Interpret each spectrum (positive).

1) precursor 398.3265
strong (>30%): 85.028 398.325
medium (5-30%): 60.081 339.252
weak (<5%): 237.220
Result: Fragments: 339.252 C20H35O4+, 237.220 C16H29O+, 85.028 C4H5O2+, 60.081 C3H10N+. CAR 16:1, C23H43NO4, [M+H]+; acylcarnitine by its class-specific fragments.

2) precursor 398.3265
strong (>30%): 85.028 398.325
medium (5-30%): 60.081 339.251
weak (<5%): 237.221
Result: acylcarnitine; CAR 16:1; C23H43NO4; [M+H]+.

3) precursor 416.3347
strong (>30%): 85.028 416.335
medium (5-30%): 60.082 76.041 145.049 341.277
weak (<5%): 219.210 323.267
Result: Fragments: 219.210 C16H27+, 145.049 C6H9O4+, 85.028 C4H5O2+, 60.082 C3H10N+. acylcarnitine; CAR 16:0;O; C23H45NO5; [M+H]+. Only the carbons, unsaturation and extra oxygens of the chain are known.

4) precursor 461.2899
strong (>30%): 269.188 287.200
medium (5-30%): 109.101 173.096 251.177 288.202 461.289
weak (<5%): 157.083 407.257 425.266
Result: Ion C27H41O6+, likely [M+H]+ of C27H40O6; structure open. Likely class: Steroids and steroid derivatives. Confidence 0.96.

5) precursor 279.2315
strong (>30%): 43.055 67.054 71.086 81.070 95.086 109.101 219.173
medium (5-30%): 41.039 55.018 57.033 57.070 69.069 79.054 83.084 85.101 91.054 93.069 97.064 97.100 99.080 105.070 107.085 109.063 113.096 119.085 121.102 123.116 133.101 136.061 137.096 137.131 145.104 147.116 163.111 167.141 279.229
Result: Main product ions: 219.173 C15H23O+, 95.086 C7H11+, 81.070 C6H9+, 71.086 C5H11+, 67.054 C5H7+, 43.055 C3H7+. The ion is C18H31O2+. Confidence 1.00.

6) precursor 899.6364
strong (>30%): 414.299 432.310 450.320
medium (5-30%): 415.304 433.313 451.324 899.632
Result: The ion is C52H87N2O10+. Likely class: Steroids and steroid derivatives. Confidence 1.00.

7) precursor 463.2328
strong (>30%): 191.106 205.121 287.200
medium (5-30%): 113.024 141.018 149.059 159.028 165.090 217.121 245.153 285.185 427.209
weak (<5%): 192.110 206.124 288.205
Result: Assigned ions: 287.200 C19H27O2+, 245.153 C16H21O2+, 217.121 C14H17O2+, 191.106 C12H15O2+, 165.090 C10H13O2+, 141.018 C6H5O4+. The ion is C25H35O8+. Confidence 0.98.

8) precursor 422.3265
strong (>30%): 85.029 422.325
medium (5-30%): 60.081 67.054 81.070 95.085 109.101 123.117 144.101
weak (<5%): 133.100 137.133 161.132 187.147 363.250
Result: Lipid: CAR 18:3 (C25H43NO4, [M+H]+). The chain is known only by its carbons and double bonds.

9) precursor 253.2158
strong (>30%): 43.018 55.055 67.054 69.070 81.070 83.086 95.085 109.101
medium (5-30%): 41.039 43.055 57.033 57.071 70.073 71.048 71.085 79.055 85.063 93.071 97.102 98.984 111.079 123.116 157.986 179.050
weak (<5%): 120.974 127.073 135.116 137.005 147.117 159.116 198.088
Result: Fragments: 95.085 C7H11+, 69.070 C5H9+, 43.018 C2H3O+. The ion is C16H29O2+. Confidence 1.00.

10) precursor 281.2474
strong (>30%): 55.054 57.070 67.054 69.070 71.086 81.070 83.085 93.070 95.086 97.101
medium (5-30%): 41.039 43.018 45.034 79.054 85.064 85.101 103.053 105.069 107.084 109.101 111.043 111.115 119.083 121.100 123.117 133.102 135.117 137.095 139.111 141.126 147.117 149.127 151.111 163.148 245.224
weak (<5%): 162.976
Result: Fragments: 83.085 C6H11+, 69.070 C5H9+, 57.070 C4H9+. The ion is C18H33O2+. Confidence 1.00.

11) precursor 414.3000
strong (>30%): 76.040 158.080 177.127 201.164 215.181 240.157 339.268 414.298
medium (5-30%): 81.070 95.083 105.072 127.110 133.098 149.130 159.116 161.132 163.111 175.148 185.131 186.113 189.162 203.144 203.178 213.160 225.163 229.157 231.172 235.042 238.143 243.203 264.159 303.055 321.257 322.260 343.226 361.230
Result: Main product ions: 339.268 C24H35O+, 177.127 C12H17O+, 158.080 C7H12NO3+, 76.040 C2H6NO2+. Glycoursodeoxycholic acid, CC(CCC(=O)NCC(=O)O)C1CCC2C3C(O)CC4CC(O)CCC4(C)C3CCC12C or a close isomer (C26H43NO5, [M+H-2H2O]+). Likely class: Steroids and steroid derivatives. Confidence 0.97.
Candidates, with the chance of each: Glycoursodeoxycholic acid, CC(CCC(=O)NCC(=O)O)C1CCC2C3C(O)CC4CC(O)CCC4(C)C3CCC12C as [M+H-2H2O]+ 0.48; CC(CCC(=O)NCC(=O)O)C1CCC2C3CC=C4CC(O)CCC4(C)C3CCC12C as [M+H-H2O]+ 0.17; Glycohyodeoxycholic acid, CC(CCC(=O)NCC(=O)O)C1CCC2C3CC(O)C4CC(O)CCC4(C)C3CCC12C as [M+H-2H2O]+ 0.09; not listed 0.26

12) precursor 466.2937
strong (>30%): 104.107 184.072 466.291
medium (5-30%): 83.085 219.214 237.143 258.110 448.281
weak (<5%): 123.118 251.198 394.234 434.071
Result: Lipid: LPC 14:1 (C22H44NO7P, [M+H]+).

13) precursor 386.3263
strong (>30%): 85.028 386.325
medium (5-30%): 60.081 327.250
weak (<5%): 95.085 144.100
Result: [M+H]+ of CAR 15:0, C22H43NO4 (rule-based lipid annotation). Branching and the place of the chain on the backbone are not determined.

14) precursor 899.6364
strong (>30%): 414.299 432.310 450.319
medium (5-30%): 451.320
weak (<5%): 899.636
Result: The ion is C52H87N2O10+. Likely class: Steroids and steroid derivatives. Confidence 1.00.

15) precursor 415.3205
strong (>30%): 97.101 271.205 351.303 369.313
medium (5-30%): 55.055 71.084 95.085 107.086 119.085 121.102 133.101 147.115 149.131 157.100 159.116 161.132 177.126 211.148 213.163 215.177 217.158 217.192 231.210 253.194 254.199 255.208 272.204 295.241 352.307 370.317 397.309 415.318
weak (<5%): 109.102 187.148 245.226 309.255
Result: The ion is C27H43O3+. Likely class: Steroids and steroid derivatives. Confidence 1.00.

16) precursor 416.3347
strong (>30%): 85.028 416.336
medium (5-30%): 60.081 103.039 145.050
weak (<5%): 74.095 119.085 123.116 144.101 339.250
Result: Fragments are those of a acylcarnitine. Mass fits CAR 16:0;O, C23H45NO5, as [M+H]+.

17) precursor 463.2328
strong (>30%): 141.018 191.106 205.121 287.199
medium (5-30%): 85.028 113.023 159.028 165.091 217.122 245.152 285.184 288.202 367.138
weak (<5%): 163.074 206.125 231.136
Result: The ion is C25H35O8+. Confidence 0.98.

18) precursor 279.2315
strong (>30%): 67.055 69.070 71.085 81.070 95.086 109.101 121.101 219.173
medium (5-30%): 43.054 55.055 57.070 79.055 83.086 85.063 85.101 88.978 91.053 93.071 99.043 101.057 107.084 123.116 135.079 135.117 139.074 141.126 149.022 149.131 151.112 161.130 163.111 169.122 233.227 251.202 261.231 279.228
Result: The ion is C18H31O2+. Likely class: Fatty Acyls. Confidence 1.00.

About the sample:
Organism or sample type: Homo sapiens
MS platform: 6545 Q-TOF LC/MS
Study: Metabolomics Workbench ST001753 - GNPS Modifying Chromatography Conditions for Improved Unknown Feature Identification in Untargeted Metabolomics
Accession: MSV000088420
